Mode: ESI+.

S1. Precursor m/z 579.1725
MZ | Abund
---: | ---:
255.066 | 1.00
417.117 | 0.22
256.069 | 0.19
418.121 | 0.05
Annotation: Likely formula C27H30O14 ([M+H]+, ion C27H31O14+). RT 178 s.
Peak assignments: m/z 255.066 C15H11O4+

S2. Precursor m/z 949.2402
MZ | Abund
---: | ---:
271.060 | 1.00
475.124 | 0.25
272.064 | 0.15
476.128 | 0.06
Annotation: Ion formula C46H45O22+; adduct and structure open. RT 270 s.
Peak assignments: m/z 271.060 C15H11O5+; m/z 475.124 C23H23O11+
Possible structures for C23H22O11 [2M+H]+ (probability): Acetylgenistin, CC(=O)OCC1OC(Oc2cc(O)c3c(=O)c(-c4ccc(O)cc4)coc3c2)C(O)C(O)C1O 0.07; Apigenin 7-O-(6''-O-acetylglucoside), CC(=O)OCC1OC(Oc2cc(O)c3c(=O)cc(-c4ccc(O)cc4)oc3c2)C(O)C(O)C1O 0.04; other 0.89

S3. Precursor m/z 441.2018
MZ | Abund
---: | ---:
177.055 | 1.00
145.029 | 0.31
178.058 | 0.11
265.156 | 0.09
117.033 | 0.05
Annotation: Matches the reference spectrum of Diferuloyl putrescine. Formula C24H28N2O6, ion [M+H]+, structure COc1cc(C=CC(=O)NCCCCNC(=O)C=Cc2ccc(O)c(OC)c2)ccc1O. Belongs to Benzenoids / Phenols. RT 272 s.
Peak assignments: m/z 117.033 C8H5O+; m/z 145.029 C9H5O2+; m/z 177.055 C10H9O3+ feruloyl acylium; m/z 265.156 C14H21N2O3+

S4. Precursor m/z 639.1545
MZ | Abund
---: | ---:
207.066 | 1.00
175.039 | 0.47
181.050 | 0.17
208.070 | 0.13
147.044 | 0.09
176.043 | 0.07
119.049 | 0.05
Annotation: Ion formula C28H31O17+; adduct and structure open. Likely class: Organooxygen compounds. RT 247 s.
Peak assignments: m/z 119.049 C8H7O+; m/z 147.044 C9H7O2+; m/z 175.039 C10H7O3+; m/z 181.050 C9H9O4+; m/z 207.066 C11H11O4+

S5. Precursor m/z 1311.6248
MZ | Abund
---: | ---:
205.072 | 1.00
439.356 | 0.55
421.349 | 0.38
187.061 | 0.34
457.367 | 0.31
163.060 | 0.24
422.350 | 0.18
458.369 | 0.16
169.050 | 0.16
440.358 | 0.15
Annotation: Ion formula C61H99O30+; adduct and structure open. Likely class: Organooxygen compounds. RT 275 s.
Peak assignments: m/z 163.060 C6H11O5+; m/z 169.050 C8H9O4+; m/z 187.061 C8H11O5+; m/z 205.072 C8H13O6+; m/z 421.349 C30H45O+; m/z 457.367 C30H49O3+

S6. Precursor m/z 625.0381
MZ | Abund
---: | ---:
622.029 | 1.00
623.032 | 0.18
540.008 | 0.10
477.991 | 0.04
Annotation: Unassigned. RT 124 s.

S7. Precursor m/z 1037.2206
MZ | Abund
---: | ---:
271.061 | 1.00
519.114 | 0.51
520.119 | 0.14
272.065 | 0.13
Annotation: Ion formula C48H45O26+; adduct and structure open. RT 254 s.
Peak assignments: m/z 271.061 C15H11O5+; m/z 519.114 C24H23O13+

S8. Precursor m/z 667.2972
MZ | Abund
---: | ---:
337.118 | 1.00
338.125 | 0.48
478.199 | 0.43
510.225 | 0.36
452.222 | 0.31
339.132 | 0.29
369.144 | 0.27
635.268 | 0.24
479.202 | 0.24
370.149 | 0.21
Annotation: Likely formula C34H42N4O10 ([M+H]+, ion C34H43N4O10+). Likely class: Tetrapyrroles and derivatives. RT 239 s.
Peak assignments: m/z 337.118 C19H17N2O4+; m/z 338.125 C16H20NO7+; m/z 339.132 C14H19N4O6+; m/z 369.144 C17H23NO8+•; m/z 370.149 C15H22N4O7+•; m/z 478.199 C26H28N3O6+; m/z 479.202 C23H31N2O9+; m/z 510.225 C27H32N3O7+
Possible structures for C34H42N4O10 [M+H]+ (probability): COC(=O)C1C(=O)c2c([nH]c(CC3NC(=O)C(C)=C3CCO)c2C)C1c1[nH]c(CC2NC(=O)C(C(O)CO)=C2C)c(C)c1CCC(=O)O (in silico) 0.16; other 0.84

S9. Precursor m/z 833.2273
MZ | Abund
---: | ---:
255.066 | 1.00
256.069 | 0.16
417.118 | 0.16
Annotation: Ion formula C42H41O18+; adduct and structure open. RT 210 s.
Peak assignments: m/z 255.066 C15H11O4+; m/z 417.118 C21H21O9+
Possible structures for C21H20O9 [2M+H]+ (probability): Daidzin, O=c1c(-c2ccc(O)cc2)coc2cc(OC3OC(CO)C(O)C(O)C3O)ccc12 0.30; O=c1cc(-c2ccccc2)oc2cc(OC3OC(CO)C(O)C(O)C3O)cc(O)c12 0.11; Toringin, O=c1cc(-c2ccccc2)oc2cc(O)cc(OC3OC(CO)C(O)C(O)C3O)c12 0.03; O=c1cc(-c2ccc(OC3OC(CO)C(O)C(O)C3O)c(O)c2)oc2ccccc12 0.03; other 0.53

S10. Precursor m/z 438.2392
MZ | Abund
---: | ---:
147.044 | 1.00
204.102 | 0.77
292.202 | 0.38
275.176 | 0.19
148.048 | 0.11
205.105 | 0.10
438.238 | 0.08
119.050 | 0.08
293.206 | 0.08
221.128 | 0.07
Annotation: Dicoumaroyl Spermidine, C25H31N3O4, [M+H]+, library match (level 2). SMILES O=C(C=Cc1ccc(O)cc1)NCCCCNCCCNC(=O)C=Cc1ccc(O)cc1. Compound class: Benzenoids / Benzene and substituted derivatives. RT 229 s.
Peak assignments: m/z 119.050 C8H7O+; m/z 147.044 C9H7O2+ coumaroyl acylium; m/z 204.102 C12H14NO2+; m/z 221.128 C12H17N2O2+; m/z 275.176 C16H23N2O2+; m/z 292.202 C16H26N3O2+; m/z 438.238 C25H32N3O4+ (precursor)

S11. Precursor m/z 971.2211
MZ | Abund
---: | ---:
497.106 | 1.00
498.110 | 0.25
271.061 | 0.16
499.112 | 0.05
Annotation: Ion formula C46H44NaO22+; adduct and structure open. RT 269 s.
Peak assignments: m/z 271.061 C15H11O5+; m/z 497.106 C23H22NaO11+

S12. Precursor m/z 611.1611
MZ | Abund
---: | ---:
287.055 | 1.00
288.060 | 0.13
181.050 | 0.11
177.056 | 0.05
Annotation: Ion formula C27H31O16+; adduct and structure open. Likely class: Flavonoids. RT 222 s.
Peak assignments: m/z 181.050 C9H9O4+; m/z 287.055 C15H11O6+

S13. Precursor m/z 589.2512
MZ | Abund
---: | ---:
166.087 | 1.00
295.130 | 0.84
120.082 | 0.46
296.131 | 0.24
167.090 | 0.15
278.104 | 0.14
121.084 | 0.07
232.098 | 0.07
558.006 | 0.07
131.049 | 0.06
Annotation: Ion formula C28H37N4O10+; adduct and structure open. Likely class: Carboxylic acids and derivatives. RT 90 s.
Peak assignments: m/z 120.082 C8H10N+; m/z 166.087 C9H12NO2+; m/z 232.098 C13H14NO3+; m/z 278.104 C14H16NO5+; m/z 295.130 C14H19N2O5+

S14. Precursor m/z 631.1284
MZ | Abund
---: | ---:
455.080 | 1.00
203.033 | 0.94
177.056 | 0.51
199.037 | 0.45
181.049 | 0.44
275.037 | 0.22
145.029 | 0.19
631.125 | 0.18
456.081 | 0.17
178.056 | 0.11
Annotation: Likely formula C27H28O16 ([M+Na]+, ion C27H28NaO16+). RT 254 s.
Peak assignments: m/z 145.029 C9H5O2+; m/z 177.056 C10H9O3+; m/z 199.037 C10H8NaO3+; m/z 203.033 C9H8NaO4+; m/z 275.037 C8H12NaO9+; m/z 455.080 C17H20NaO13+; m/z 631.125 C27H28NaO16+ (precursor)

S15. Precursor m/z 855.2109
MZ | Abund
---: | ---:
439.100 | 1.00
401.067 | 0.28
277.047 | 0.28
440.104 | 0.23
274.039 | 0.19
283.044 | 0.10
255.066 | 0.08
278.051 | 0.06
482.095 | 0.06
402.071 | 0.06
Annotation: Ion formula C42H40NaO18+; adduct and structure open. RT 210 s.
Peak assignments: m/z 255.066 C15H11O4+; m/z 277.047 C15H10NaO4+; m/z 283.044 C10H12NaO8+; m/z 401.067 C23H13O7+; m/z 439.100 C21H20NaO9+

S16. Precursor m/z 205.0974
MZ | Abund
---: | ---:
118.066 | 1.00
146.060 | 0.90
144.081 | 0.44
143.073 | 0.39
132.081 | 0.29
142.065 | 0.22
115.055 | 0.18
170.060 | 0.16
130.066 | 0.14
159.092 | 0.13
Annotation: Putatively Tryptophan (C11H12N2O2, [M+H]+): NC(Cc1c[nH]c2ccccc12)C(=O)O. Compound class: Indoles and derivatives. RT 53 s.
Peak assignments: m/z 115.055 C9H7+; m/z 118.066 C8H8N+; m/z 130.066 C9H8N+ indolylmethyl (quinolinium); m/z 132.081 C9H10N+; m/z 142.065 C10H8N+; m/z 143.073 C10H9N+•; m/z 144.081 C10H10N+; m/z 146.060 C9H8NO+; m/z 159.092 C10H11N2+ tryptophan immonium; m/z 170.060 C11H8NO+

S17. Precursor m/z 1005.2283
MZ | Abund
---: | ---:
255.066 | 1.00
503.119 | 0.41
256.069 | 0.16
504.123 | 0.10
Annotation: Ion formula C48H45O24+; adduct and structure open. RT 236 s.
Peak assignments: m/z 255.066 C15H11O4+; m/z 503.119 C24H23O12+
Possible structures for C24H22O12 [2M+H]+ (probability): Malonyldaidzin, O=C(O)CC(=O)OCC1OC(Oc2ccc3c(=O)c(-c4ccc(O)cc4)coc3c2)C(O)C(O)C1O 0.30; O=C(O)CC(=O)OCC1OC(Oc2cc(O)c3c(=O)cc(-c4ccccc4)oc3c2)C(O)C(O)C1O 0.04; other 0.66

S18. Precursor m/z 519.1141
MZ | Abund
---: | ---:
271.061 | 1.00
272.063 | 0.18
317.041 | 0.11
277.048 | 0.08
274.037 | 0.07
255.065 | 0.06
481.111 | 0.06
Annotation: Ion formula C24H23O13+; adduct and structure open. RT 249 s.
Peak assignments: m/z 271.061 C15H11O5+
Possible structures (probability): Pelargonidin 3-O-(6-O-malonyl-glucoside), O=C(O)CC(=O)OCC1OC(Oc2cc3c(O)cc(O)cc3[o+]c2-c2ccc(O)cc2)C(O)C(O)C1O as [M]+ 0.10; Malonylgenistin, O=C(O)CC(=O)OCC1OC(Oc2cc(O)c3c(=O)c(-c4ccc(O)cc4)coc3c2)C(O)C(O)C1O as [M+H]+ 0.05; other 0.85

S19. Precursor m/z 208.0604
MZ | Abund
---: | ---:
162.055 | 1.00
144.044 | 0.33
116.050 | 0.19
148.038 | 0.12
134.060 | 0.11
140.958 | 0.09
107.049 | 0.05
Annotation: Likely formula C10H9NO4 ([M+H]+, ion C10H10NO4+). Likely class: Indoles and derivatives. RT 96 s.
Peak assignments: m/z 107.049 C7H7O+; m/z 116.050 C8H6N+; m/z 134.060 C8H8NO+; m/z 144.044 C9H6NO+; m/z 162.055 C9H8NO2+
Possible structures for C10H9NO4 [M+H]+ (probability): 2-(7-hydroxy-2-oxo-1,3-dihydroindol-3-yl)acetic acid, O=C(O)CC1C(=O)Nc2c(O)cccc21 0.14; 2-(6-hydroxy-2-oxo-1,3-dihydroindol-3-yl)acetic acid, O=C(O)CC1C(=O)Nc2cc(O)ccc21 0.05; 2-(5-hydroxy-2-oxo-1,3-dihydroindol-3-yl)acetic acid, O=C(O)CC1C(=O)Nc2ccc(O)cc21 (in silico) 0.03; other 0.78

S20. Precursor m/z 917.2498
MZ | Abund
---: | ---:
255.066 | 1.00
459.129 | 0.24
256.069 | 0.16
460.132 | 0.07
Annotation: Ion formula C46H45O20+; adduct and structure open. RT 249 s.
Peak assignments: m/z 255.066 C15H11O4+; m/z 459.129 C23H23O10+

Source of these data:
Source given for the study: food metagenome
Instrument: maXis
Sample metadata: extract: methanol; method: C18 RP-UHPLC maXis positive; material: peanut powder with amylase
Study: Peanut powders and RUSF
Keywords: food
MassIVE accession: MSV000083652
